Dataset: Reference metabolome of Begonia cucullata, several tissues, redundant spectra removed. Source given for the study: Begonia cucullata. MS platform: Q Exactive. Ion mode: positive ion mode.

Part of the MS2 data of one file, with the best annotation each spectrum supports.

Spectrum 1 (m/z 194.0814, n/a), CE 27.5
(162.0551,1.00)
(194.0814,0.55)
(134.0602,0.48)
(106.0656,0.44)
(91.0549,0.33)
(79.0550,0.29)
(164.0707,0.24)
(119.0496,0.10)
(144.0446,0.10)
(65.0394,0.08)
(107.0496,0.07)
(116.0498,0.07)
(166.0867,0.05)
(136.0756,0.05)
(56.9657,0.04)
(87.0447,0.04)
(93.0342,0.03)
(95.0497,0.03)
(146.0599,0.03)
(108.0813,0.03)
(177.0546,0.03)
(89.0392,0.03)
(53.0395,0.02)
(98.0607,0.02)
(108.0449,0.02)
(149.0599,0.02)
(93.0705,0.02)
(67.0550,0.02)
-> The ion is C10H12NO3+.
Fragment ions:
194.0814: precursor
166.0867: C9H12NO2+ (loss of CO)
164.0707: C9H10NO2+ (loss of CH2O)
162.0551: C9H8NO2+ (loss of CH4O)
144.0446: C9H6NO+ (loss of CH6O2)
136.0756: C8H10NO+ (loss of C2H2O2)
134.0602: C8H8NO+ (loss of C2H4O2)
119.0496: C8H7O+ (loss of C2H5NO2)
116.0498: C8H6N+ (loss of C2H6O3)
107.0496: C7H7O+ (loss of C3H5NO2)
106.0656: C7H8N+ (loss of C3H4O3)
91.0549: C7H7+
87.0447: C4H7O2+
79.0550: C6H7+
65.0394: C5H5+

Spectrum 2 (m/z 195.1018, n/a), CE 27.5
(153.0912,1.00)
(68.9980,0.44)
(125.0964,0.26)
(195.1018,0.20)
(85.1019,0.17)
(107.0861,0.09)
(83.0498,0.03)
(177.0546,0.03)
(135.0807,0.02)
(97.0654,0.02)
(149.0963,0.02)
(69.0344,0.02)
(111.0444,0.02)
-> The ion is C11H15O3+.
Fragment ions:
195.1018: precursor
153.0912: C9H13O2+ (loss of C2H2O)
125.0964: C8H13O+ (loss of C3H2O2)
107.0861: C8H11+ (loss of C3H4O3)
68.9980: C3HO2+

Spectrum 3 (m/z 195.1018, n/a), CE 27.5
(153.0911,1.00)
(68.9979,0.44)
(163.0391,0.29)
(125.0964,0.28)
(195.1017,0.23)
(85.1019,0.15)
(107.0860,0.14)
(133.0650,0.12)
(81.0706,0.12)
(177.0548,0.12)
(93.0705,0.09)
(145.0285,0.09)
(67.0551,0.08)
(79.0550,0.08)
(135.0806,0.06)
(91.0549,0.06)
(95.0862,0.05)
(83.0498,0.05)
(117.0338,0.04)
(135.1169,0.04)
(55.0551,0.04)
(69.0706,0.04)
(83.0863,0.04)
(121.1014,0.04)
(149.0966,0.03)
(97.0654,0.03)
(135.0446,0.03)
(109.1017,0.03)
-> The ion is C11H15O3+.
Fragment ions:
195.1017: precursor
153.0911: C9H13O2+ (loss of C2H2O)
135.0806: C9H11O+ (loss of C2H4O2)
133.0650: C9H9O+ (loss of C2H6O2)
125.0964: C8H13O+ (loss of C3H2O2)
117.0338: C8H5O+ (loss of C3H10O2)
107.0860: C8H11+ (loss of C3H4O3)
95.0862: C7H11+
93.0705: C7H9+
91.0549: C7H7+
83.0498: C5H7O+
81.0706: C6H9+
79.0550: C6H7+
68.9979: C3HO2+
67.0551: C5H7+

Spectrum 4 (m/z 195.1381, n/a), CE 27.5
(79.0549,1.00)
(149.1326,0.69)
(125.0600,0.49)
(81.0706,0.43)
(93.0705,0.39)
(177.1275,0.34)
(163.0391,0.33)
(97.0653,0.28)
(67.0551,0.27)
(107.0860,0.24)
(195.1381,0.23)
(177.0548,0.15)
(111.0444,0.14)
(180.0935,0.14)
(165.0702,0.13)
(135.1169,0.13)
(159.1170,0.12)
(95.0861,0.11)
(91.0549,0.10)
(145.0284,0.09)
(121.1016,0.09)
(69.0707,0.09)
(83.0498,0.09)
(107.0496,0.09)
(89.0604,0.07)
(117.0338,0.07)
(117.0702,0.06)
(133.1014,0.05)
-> The ion is C12H19O2+.
Fragment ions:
195.1381: precursor
177.1275: C12H17O+ (loss of H2O)
159.1170: C12H15+ (loss of 2 H2O)
149.1326: C11H17+ (loss of CH2O2)
135.1169: C10H15+ (loss of C2H4O2)
133.1014: C10H13+ (loss of C2H6O2)
125.0600: C7H9O2+ (loss of C5H10)
121.1016: C9H13+ (loss of C3H6O2)
117.0702: C9H9+ (loss of C3H10O2)
111.0444: C6H7O2+ (loss of C6H12)
107.0860: C8H11+ (loss of C4H8O2)
107.0496: C7H7O+ (loss of C5H12O)
97.0653: C6H9O+ (loss of C6H10O)
95.0861: C7H11+
93.0705: C7H9+
91.0549: C7H7+
83.0498: C5H7O+
81.0706: C6H9+
79.0549: C6H7+
69.0707: C5H9+
67.0551: C5H7+

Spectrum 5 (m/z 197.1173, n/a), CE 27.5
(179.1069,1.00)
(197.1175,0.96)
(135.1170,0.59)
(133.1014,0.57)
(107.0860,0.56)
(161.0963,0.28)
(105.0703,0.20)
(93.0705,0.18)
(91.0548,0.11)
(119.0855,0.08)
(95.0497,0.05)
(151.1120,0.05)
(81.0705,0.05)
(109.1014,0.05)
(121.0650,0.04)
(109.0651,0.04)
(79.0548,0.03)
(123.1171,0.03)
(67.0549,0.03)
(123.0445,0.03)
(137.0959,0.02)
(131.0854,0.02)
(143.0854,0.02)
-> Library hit: Loliolide; C11H16O3; [M+H]+; CC1(C)CC(O)CC2(C)OC(=O)C=C12. Belongs to Organoheterocyclic compounds > Benzofurans.
Fragment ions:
197.1175: precursor
179.1069: C11H15O2+ (loss of H2O)
161.0963: C11H13O+ (loss of 2 H2O)
151.1120: C10H15O+ (loss of CH2O2)
143.0854: C11H11+ (loss of 3 H2O)
137.0959: C9H13O+ (loss of C2H4O2)
135.1170: C10H15+ (loss of CH2O3)
133.1014: C10H13+ (loss of CH2O2 + H2O)
131.0854: C10H11+ (loss of CH6O3)
123.1171: C9H15+ (loss of C2H2O3)
123.0445: C7H7O2+ (loss of C4H10O)
121.0650: C8H9O+ (loss of C3H8O2)
119.0855: C9H11+ (loss of C2H6O3)
109.1014: C8H13+ (loss of C3H4O3)
109.0651: C7H9O+ (loss of C4H8O2)
107.0860: C8H11+ (loss of C3H6O3)
105.0703: C8H9+ (loss of C3H8O3)
95.0497: C6H7O+
93.0705: C7H9+
91.0548: C7H7+
81.0705: C6H9+
79.0548: C6H7+

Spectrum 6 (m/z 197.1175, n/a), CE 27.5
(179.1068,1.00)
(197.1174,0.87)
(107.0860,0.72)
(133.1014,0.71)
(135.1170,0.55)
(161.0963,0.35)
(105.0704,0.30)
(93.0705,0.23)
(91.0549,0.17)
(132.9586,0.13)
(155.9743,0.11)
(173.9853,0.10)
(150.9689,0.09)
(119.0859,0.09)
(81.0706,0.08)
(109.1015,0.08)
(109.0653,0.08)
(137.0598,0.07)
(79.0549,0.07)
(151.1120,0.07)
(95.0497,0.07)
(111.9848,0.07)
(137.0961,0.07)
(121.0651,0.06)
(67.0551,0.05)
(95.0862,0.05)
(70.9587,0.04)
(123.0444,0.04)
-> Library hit: Loliolide; C11H16O3; [M+H]+; CC1(C)CC(O)CC2(C)OC(=O)C=C12. (Organoheterocyclic compounds / Benzofurans).
Fragment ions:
197.1174: precursor
179.1068: C11H15O2+ (loss of H2O)
161.0963: C11H13O+ (loss of 2 H2O)
151.1120: C10H15O+ (loss of CH2O2)
137.0961: C9H13O+ (loss of C2H4O2)
137.0598: C8H9O2+ (loss of C3H8O)
135.1170: C10H15+ (loss of CH2O3)
133.1014: C10H13+ (loss of CH2O2 + H2O)
123.0444: C7H7O2+ (loss of C4H10O)
121.0651: C8H9O+ (loss of C3H8O2)
119.0859: C9H11+ (loss of C2H6O3)
109.1015: C8H13+ (loss of C3H4O3)
109.0653: C7H9O+ (loss of C4H8O2)
107.0860: C8H11+ (loss of C3H6O3)
105.0704: C8H9+ (loss of C3H8O3)
95.0862: C7H11+
95.0497: C6H7O+
93.0705: C7H9+
91.0549: C7H7+
81.0706: C6H9+
79.0549: C6H7+

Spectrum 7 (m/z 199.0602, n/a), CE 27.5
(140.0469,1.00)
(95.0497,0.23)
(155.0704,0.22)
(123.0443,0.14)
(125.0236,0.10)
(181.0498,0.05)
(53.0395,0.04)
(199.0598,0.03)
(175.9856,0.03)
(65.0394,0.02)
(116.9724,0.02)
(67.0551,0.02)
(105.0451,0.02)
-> [M+H]+ of Syringic acid (C9H10O5); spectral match. c1(OC)cc(C(=O)O)cc(OC)c1O. Compound class: Benzenoids > Benzene and substituted derivatives.
Fragment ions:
199.0598: precursor
181.0498: C9H9O4+ (loss of H2O)
155.0704: C8H11O3+ (loss of CO2)
140.0469: C7H8O3+•
125.0236: C6H5O3+ (loss of C3H6O2)
123.0443: C7H7O2+ (loss of C2H4O3)
95.0497: C6H7O+
67.0551: C5H7+
65.0394: C5H5+
53.0395: C4H5+

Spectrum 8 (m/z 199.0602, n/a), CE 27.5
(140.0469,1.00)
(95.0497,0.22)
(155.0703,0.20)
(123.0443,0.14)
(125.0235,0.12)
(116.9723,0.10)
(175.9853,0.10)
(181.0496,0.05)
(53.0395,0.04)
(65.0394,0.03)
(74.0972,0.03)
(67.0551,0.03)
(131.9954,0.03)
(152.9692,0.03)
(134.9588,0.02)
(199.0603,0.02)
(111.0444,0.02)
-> Syringic acid, C9H10O5, [M+H]+, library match (level 2). SMILES COc1cc(C(=O)O)cc(OC)c1O. Class: Benzenoids > Benzene and substituted derivatives.
Fragment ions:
199.0603: precursor
181.0496: C9H9O4+ (loss of H2O)
155.0703: C8H11O3+ (loss of CO2)
140.0469: C7H8O3+•
125.0235: C6H5O3+ (loss of C3H6O2)
123.0443: C7H7O2+ (loss of C2H4O3)
111.0444: C6H7O2+ (loss of C3H4O3)
95.0497: C6H7O+
67.0551: C5H7+
65.0394: C5H5+
53.0395: C4H5+

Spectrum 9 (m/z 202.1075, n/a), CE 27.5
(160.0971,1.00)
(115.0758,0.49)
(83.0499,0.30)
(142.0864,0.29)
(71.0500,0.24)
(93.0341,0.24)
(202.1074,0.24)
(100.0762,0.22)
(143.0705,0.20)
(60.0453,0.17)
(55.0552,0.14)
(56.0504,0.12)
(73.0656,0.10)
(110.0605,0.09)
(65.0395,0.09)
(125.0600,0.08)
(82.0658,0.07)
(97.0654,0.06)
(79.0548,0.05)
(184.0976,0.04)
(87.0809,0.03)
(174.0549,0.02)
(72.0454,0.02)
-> The ion is C9H16NO4+.
Fragment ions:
202.1074: precursor
160.0971: C7H14NO3+ (loss of C2H2O)
143.0705: C7H11O3+ (loss of C2H5NO)
142.0864: C7H12NO2+ (loss of C2H4O2)
125.0600: C7H9O2+ (loss of C2H7NO2)
115.0758: C6H11O2+ (loss of C3H5NO2)
110.0605: C6H8NO+ (loss of C3H8O3)
100.0762: C5H10NO+
97.0654: C6H9O+
93.0341: C6H5O+
83.0499: C5H7O+
82.0658: C5H8N+
79.0548: C6H7+
73.0656: C4H9O+
71.0500: C4H7O+
65.0395: C5H5+
60.0453: C2H6NO+
56.0504: C3H6N+
55.0552: C4H7+

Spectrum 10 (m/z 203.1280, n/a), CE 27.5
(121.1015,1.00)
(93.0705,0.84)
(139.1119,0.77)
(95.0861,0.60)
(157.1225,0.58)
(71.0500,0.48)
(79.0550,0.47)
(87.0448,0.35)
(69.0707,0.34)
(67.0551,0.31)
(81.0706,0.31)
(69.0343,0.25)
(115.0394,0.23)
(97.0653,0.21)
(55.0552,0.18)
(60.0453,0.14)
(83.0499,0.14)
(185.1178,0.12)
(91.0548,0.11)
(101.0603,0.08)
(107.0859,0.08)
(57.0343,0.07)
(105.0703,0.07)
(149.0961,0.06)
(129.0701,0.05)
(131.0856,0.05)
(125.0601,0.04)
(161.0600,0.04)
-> Ion C10H19O4+, likely [M+H]+ of C10H18O4; structure open.
Fragment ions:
185.1178: C10H17O3+ (loss of H2O)
157.1225: C9H17O2+ (loss of CH2O2)
149.0961: C10H13O+ (loss of 3 H2O)
139.1119: C9H15O+ (loss of CH2O2 + H2O)
131.0856: C10H11+ (loss of H8O4)
125.0601: C7H9O2+ (loss of C3H10O2)
121.1015: C9H13+ (loss of CH6O4)
115.0394: C5H7O3+ (loss of C5H12O)
107.0859: C8H11+ (loss of C2H8O4)
105.0703: C8H9+ (loss of C2H10O4)
101.0603: C5H9O2+
97.0653: C6H9O+
95.0861: C7H11+
93.0705: C7H9+
91.0548: C7H7+
87.0448: C4H7O2+
83.0499: C5H7O+
81.0706: C6H9+
79.0550: C6H7+
71.0500: C4H7O+
69.0707: C5H9+
69.0343: C4H5O+
67.0551: C5H7+
57.0343: C3H5O+
55.0552: C4H7+

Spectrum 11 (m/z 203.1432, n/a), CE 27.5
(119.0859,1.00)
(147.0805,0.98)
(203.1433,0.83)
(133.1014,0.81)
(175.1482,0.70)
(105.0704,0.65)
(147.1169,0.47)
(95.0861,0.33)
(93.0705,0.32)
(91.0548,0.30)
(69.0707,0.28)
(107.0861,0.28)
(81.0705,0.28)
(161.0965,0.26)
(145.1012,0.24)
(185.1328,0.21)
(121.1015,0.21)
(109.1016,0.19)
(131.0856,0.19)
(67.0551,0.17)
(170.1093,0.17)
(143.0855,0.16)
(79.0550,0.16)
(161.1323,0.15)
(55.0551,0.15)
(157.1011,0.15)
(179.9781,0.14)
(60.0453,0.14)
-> The ion is C14H19O+.
Fragment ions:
203.1433: precursor
185.1328: C14H17+ (loss of H2O)
175.1482: C13H19+ (loss of CO)
170.1093: C13H14+•
161.1323: C12H17+ (loss of C2H2O)
161.0965: C11H13O+ (loss of C3H6)
157.1011: C12H13+ (loss of C2H6O)
147.1169: C11H15+ (loss of C3H4O)
147.0805: C10H11O+ (loss of C4H8)
145.1012: C11H13+ (loss of C3H6O)
143.0855: C11H11+ (loss of C3H8O)
133.1014: C10H13+ (loss of C4H6O)
131.0856: C10H11+ (loss of C4H8O)
121.1015: C9H13+ (loss of C5H6O)
119.0859: C9H11+ (loss of C5H8O)
109.1016: C8H13+ (loss of C6H6O)
107.0861: C8H11+ (loss of C6H8O)
105.0704: C8H9+ (loss of C6H10O)
95.0861: C7H11+
93.0705: C7H9+
91.0548: C7H7+
81.0705: C6H9+
79.0550: C6H7+
69.0707: C5H9+
67.0551: C5H7+
55.0551: C4H7+

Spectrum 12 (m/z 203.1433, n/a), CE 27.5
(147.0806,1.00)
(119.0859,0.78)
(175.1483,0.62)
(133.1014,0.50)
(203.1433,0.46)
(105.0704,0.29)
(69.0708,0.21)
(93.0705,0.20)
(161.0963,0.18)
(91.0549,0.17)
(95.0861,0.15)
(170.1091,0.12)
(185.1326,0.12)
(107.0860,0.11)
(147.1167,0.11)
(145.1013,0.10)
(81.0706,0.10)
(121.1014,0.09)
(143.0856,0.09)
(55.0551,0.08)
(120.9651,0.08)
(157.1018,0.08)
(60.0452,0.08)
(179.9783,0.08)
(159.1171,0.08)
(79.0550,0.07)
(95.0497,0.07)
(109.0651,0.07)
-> The ion is C14H19O+.
Fragment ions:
203.1433: precursor
185.1326: C14H17+ (loss of H2O)
175.1483: C13H19+ (loss of CO)
170.1091: C13H14+•
161.0963: C11H13O+ (loss of C3H6)
159.1171: C12H15+ (loss of C2H4O)
157.1018: C12H13+ (loss of C2H6O)
147.1167: C11H15+ (loss of C3H4O)
147.0806: C10H11O+ (loss of C4H8)
145.1013: C11H13+ (loss of C3H6O)
143.0856: C11H11+ (loss of C3H8O)
133.1014: C10H13+ (loss of C4H6O)
121.1014: C9H13+ (loss of C5H6O)
119.0859: C9H11+ (loss of C5H8O)
109.0651: C7H9O+ (loss of C7H10)
107.0860: C8H11+ (loss of C6H8O)
105.0704: C8H9+ (loss of C6H10O)
95.0861: C7H11+
95.0497: C6H7O+
93.0705: C7H9+
91.0549: C7H7+
81.0706: C6H9+
79.0550: C6H7+
69.0708: C5H9+
55.0551: C4H7+

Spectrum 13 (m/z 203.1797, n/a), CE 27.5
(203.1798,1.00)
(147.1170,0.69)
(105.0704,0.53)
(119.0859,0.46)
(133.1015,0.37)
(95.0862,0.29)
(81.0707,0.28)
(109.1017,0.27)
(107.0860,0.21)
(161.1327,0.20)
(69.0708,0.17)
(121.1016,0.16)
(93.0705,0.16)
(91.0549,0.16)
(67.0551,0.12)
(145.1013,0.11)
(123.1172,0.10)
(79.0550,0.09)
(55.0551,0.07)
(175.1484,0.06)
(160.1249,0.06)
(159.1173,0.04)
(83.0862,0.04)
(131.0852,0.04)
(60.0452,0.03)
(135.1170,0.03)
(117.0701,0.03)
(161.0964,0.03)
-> The ion is C15H23+.
Fragment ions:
203.1798: precursor
175.1484: C13H19+ (loss of C2H4)
161.1327: C12H17+ (loss of C3H6)
159.1173: C12H15+ (loss of C3H8)
147.1170: C11H15+ (loss of C4H8)
145.1013: C11H13+ (loss of C4H10)
135.1170: C10H15+ (loss of C5H8)
133.1015: C10H13+ (loss of C5H10)
131.0852: C10H11+ (loss of C5H12)
123.1172: C9H15+ (loss of C6H8)
121.1016: C9H13+ (loss of C6H10)
119.0859: C9H11+ (loss of C6H12)
117.0701: C9H9+ (loss of C6H14)
109.1017: C8H13+ (loss of C7H10)
107.0860: C8H11+ (loss of C7H12)
105.0704: C8H9+ (loss of C7H14)
95.0862: C7H11+
93.0705: C7H9+
91.0549: C7H7+
83.0862: C6H11+
81.0707: C6H9+
79.0550: C6H7+
69.0708: C5H9+
67.0551: C5H7+
55.0551: C4H7+

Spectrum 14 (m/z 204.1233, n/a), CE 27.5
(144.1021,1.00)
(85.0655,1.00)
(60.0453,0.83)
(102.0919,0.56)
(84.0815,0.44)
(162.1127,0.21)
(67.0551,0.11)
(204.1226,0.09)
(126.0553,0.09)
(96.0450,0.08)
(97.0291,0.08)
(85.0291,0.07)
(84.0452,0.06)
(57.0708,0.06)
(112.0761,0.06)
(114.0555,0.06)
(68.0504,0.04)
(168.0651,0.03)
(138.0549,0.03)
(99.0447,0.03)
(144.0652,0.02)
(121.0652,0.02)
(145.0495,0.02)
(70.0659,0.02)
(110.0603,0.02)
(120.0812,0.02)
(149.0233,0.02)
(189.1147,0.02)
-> The ion is C9H18NO4+. Class: Carboxylic acids and derivatives.
Fragment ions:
204.1226: precursor
162.1127: C7H16NO3+ (loss of C2H2O)
144.1021: C7H14NO2+ (loss of C2H4O2)
126.0553: C6H8NO2+ (loss of C3H10O2)
114.0555: C5H8NO2+ (loss of C4H10O2)
112.0761: C6H10NO+ (loss of C3H8O3)
102.0919: C5H12NO+
97.0291: C5H5O2+
96.0450: C5H6NO+
85.0655: C5H9O+
85.0291: C4H5O2+
84.0815: C5H10N+
84.0452: C4H6NO+
67.0551: C5H7+
60.0453: C2H6NO+
57.0708: C4H9+

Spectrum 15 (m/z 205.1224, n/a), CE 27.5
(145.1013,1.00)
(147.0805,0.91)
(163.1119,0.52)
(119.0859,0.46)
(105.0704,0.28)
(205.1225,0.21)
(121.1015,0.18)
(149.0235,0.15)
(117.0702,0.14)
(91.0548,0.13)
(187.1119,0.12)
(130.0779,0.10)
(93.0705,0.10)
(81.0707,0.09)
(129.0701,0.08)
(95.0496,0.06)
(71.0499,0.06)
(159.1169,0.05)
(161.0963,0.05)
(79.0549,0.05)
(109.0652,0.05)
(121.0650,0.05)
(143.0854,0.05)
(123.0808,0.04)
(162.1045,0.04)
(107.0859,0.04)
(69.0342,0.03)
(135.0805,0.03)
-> The ion is C13H17O2+.
Fragment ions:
205.1225: precursor
187.1119: C13H15O+ (loss of H2O)
163.1119: C11H15O+ (loss of C2H2O)
161.0963: C11H13O+ (loss of C2H4O)
159.1169: C12H15+ (loss of CH2O2)
147.0805: C10H11O+ (loss of C3H6O)
145.1013: C11H13+ (loss of C2H4O2)
143.0854: C11H11+ (loss of C2H6O2)
130.0779: C10H10+•
129.0701: C10H9+ (loss of C3H8O2)
121.1015: C9H13+ (loss of C4H4O2)
121.0650: C8H9O+ (loss of C5H8O)
119.0859: C9H11+ (loss of C4H6O2)
117.0702: C9H9+ (loss of C4H8O2)
109.0652: C7H9O+ (loss of C6H8O)
105.0704: C8H9+
95.0496: C6H7O+
93.0705: C7H9+
91.0548: C7H7+
81.0707: C6H9+
79.0549: C6H7+
71.0499: C4H7O+

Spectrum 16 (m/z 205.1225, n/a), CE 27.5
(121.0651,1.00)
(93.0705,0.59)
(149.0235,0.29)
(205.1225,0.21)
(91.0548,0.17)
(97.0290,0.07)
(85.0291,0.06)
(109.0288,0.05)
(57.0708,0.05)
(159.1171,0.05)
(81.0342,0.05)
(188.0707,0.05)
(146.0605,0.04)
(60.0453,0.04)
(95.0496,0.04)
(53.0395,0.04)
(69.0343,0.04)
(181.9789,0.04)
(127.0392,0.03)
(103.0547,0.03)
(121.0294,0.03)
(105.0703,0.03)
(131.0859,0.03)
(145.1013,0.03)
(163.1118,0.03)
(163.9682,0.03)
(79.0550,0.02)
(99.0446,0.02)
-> The ion is C13H17O2+.
Fragment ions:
205.1225: precursor
159.1171: C12H15+ (loss of CH2O2)
121.0651: C8H9O+ (loss of C5H8O)
109.0288: C6H5O2+ (loss of C7H12)
97.0290: C5H5O2+
95.0496: C6H7O+
93.0705: C7H9+
91.0548: C7H7+
85.0291: C4H5O2+
81.0342: C5H5O+
57.0708: C4H9+
53.0395: C4H5+

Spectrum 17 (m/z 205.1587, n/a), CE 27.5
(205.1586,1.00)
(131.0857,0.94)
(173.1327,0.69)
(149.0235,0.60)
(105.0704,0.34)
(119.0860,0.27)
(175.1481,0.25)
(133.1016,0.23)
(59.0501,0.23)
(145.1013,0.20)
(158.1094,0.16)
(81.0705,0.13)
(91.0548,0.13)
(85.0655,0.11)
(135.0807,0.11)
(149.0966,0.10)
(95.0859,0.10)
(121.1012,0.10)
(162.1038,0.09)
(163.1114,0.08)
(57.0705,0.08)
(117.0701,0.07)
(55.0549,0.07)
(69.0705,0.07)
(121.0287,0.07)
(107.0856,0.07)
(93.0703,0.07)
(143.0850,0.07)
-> The ion is C14H21O+.
Fragment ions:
205.1586: precursor
175.1481: C13H19+ (loss of CH2O)
173.1327: C13H17+ (loss of CH4O)
163.1114: C11H15O+ (loss of C3H6)
158.1094: C12H14+•
149.0966: C10H13O+ (loss of C4H8)
145.1013: C11H13+ (loss of C3H8O)
143.0850: C11H11+ (loss of C3H10O)
135.0807: C9H11O+ (loss of C5H10)
133.1016: C10H13+ (loss of C4H8O)
131.0857: C10H11+ (loss of C4H10O)
121.1012: C9H13+ (loss of C5H8O)
119.0860: C9H11+ (loss of C5H10O)
117.0701: C9H9+ (loss of C5H12O)
107.0856: C8H11+ (loss of C6H10O)
105.0704: C8H9+
95.0859: C7H11+
93.0703: C7H9+
91.0548: C7H7+
85.0655: C5H9O+
81.0705: C6H9+
69.0705: C5H9+
59.0501: C3H7O+
57.0705: C4H9+
55.0549: C4H7+

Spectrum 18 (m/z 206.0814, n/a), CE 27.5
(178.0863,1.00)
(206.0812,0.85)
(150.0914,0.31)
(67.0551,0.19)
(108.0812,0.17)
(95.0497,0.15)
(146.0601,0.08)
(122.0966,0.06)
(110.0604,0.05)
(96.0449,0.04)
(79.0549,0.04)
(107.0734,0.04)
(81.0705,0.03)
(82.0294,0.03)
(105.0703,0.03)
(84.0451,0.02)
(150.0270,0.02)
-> The ion is C11H12NO3+.
Fragment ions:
206.0812: precursor
178.0863: C10H12NO2+ (loss of CO)
150.0914: C9H12NO+ (loss of C2O2)
146.0601: C9H8NO+ (loss of C2H4O2)
122.0966: C8H12N+ (loss of C3O3)
110.0604: C6H8NO+ (loss of C5H4O2)
108.0812: C7H10N+ (loss of C4H2O3)
96.0449: C5H6NO+
95.0497: C6H7O+
67.0551: C5H7+

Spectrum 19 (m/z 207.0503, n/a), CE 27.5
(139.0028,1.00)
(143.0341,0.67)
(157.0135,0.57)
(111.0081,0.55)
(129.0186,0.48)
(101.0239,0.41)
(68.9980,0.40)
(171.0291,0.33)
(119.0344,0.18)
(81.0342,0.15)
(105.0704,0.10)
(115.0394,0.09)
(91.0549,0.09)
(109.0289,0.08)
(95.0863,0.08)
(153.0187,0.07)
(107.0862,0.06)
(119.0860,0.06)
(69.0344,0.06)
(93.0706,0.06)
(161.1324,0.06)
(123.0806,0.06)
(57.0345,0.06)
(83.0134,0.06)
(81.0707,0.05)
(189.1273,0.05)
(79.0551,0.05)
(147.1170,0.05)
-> Ion C7H11O7+, likely [M+H]+ of C7H10O7; structure open. Class: Carboxylic acids and derivatives.
Fragment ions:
171.0291: C7H7O5+ (loss of 2 H2O)
157.0135: C6H5O5+ (loss of CH6O2)
153.0187: C7H5O4+ (loss of 3 H2O)
143.0341: C6H7O4+ (loss of CH2O2 + H2O)
129.0186: C5H5O4+ (loss of C2H6O3)
119.0344: C4H7O4+ (loss of C3H4O3)
115.0394: C5H7O3+ (loss of C2H4O4)
111.0081: C5H3O3+ (loss of C2H8O4)
109.0289: C6H5O2+ (loss of CH6O5)
101.0239: C4H5O3+
83.0134: C4H3O2+
81.0342: C5H5O+
69.0344: C4H5O+
68.9980: C3HO2+
57.0345: C3H5O+
Chance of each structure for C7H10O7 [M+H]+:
35% 2-hydroxy-2-(2-methoxy-2-oxoethyl)butanedioic acid, COC(=O)CC(O)(CC(=O)O)C(=O)O
6% 3-Hydroxy-3-(methoxycarbonyl)pentanedioic acid, COC(=O)C(O)(CC(=O)O)CC(=O)O
59% none of these

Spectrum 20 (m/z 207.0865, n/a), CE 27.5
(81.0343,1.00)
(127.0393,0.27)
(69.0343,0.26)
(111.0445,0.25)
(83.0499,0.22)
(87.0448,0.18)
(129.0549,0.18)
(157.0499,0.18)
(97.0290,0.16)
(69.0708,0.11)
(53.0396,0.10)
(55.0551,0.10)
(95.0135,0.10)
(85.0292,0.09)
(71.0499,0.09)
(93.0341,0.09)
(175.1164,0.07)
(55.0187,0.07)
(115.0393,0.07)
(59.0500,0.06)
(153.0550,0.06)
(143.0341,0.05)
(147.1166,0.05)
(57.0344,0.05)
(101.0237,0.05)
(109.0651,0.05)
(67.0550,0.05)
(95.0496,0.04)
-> Ion C8H15O6+, likely [M+H]+ of C8H14O6; structure open.
Fragment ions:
157.0499: C7H9O4+ (loss of CH6O2)
153.0550: C8H9O3+ (loss of 3 H2O)
143.0341: C6H7O4+ (loss of C2H8O2)
129.0549: C6H9O3+ (loss of C2H6O3)
127.0393: C6H7O3+ (loss of C2H8O3)
115.0393: C5H7O3+ (loss of C3H8O3)
111.0445: C6H7O2+ (loss of C2H8O4)
109.0651: C7H9O+ (loss of CH6O5)
101.0237: C4H5O3+
97.0290: C5H5O2+
95.0496: C6H7O+
95.0135: C5H3O2+
93.0341: C6H5O+
87.0448: C4H7O2+
85.0292: C4H5O2+
83.0499: C5H7O+
81.0343: C5H5O+
71.0499: C4H7O+
69.0708: C5H9+
69.0343: C4H5O+
67.0550: C5H7+
59.0500: C3H7O+
57.0344: C3H5O+
55.0551: C4H7+
55.0187: C3H3O+
53.0396: C4H5+
Chance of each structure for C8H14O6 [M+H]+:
8% COC(=O)CC1OC(CO)C(O)C1O
6% COC(=O)C1CC(O)C(O)C(CO)O1
3% COC1OC2COCOC2C(O)C1O
3% 3-methoxy-2-oxabicyclo[4.2.0]octane-4,5,6,8-tetrol, COC1OC2C(O)CC2(O)C(O)C1O
80% none of these

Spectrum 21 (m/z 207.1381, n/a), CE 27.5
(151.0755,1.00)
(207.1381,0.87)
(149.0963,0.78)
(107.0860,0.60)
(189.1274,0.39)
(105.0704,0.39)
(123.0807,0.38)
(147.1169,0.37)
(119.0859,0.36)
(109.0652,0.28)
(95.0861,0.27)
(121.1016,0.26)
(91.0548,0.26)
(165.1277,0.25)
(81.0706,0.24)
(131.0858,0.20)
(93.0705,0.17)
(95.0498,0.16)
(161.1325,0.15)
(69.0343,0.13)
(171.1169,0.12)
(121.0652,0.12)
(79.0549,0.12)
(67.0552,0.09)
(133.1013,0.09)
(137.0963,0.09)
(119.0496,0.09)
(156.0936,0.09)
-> The ion is C13H19O2+.
Fragment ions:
207.1381: precursor
189.1274: C13H17O+ (loss of H2O)
171.1169: C13H15+ (loss of 2 H2O)
165.1277: C11H17O+ (loss of C2H2O)
161.1325: C12H17+ (loss of CH2O2)
151.0755: C9H11O2+ (loss of C4H8)
149.0963: C10H13O+ (loss of C3H6O)
147.1169: C11H15+ (loss of C2H4O2)
137.0963: C9H13O+ (loss of C4H6O)
133.1013: C10H13+ (loss of C3H6O2)
131.0858: C10H11+ (loss of C3H8O2)
123.0807: C8H11O+ (loss of C5H8O)
121.1016: C9H13+ (loss of C4H6O2)
121.0652: C8H9O+ (loss of C5H10O)
119.0859: C9H11+ (loss of C4H8O2)
119.0496: C8H7O+ (loss of C5H12O)
109.0652: C7H9O+ (loss of C6H10O)
107.0860: C8H11+
105.0704: C8H9+
95.0861: C7H11+
95.0498: C6H7O+
93.0705: C7H9+
91.0548: C7H7+
81.0706: C6H9+
79.0549: C6H7+
69.0343: C4H5O+
67.0552: C5H7+

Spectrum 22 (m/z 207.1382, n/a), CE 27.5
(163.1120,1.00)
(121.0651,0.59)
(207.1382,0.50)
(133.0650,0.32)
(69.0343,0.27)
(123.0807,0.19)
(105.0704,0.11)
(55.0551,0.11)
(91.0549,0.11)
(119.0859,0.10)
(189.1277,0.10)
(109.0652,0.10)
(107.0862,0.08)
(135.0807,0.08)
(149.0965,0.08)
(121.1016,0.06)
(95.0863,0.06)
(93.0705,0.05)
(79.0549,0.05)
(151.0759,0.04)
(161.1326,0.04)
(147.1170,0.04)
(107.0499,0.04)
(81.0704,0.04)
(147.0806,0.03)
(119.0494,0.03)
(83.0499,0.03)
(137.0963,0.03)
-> The ion is C13H19O2+.
Fragment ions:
207.1382: precursor
189.1277: C13H17O+ (loss of H2O)
163.1120: C11H15O+ (loss of C2H4O)
161.1326: C12H17+ (loss of CH2O2)
151.0759: C9H11O2+ (loss of C4H8)
149.0965: C10H13O+ (loss of C3H6O)
147.1170: C11H15+ (loss of C2H4O2)
135.0807: C9H11O+ (loss of C4H8O)
133.0650: C9H9O+ (loss of C4H10O)
123.0807: C8H11O+ (loss of C5H8O)
121.1016: C9H13+ (loss of C4H6O2)
121.0651: C8H9O+ (loss of C5H10O)
119.0859: C9H11+ (loss of C4H8O2)
109.0652: C7H9O+ (loss of C6H10O)
107.0862: C8H11+
105.0704: C8H9+
95.0863: C7H11+
93.0705: C7H9+
91.0549: C7H7+
79.0549: C6H7+
69.0343: C4H5O+
55.0551: C4H7+
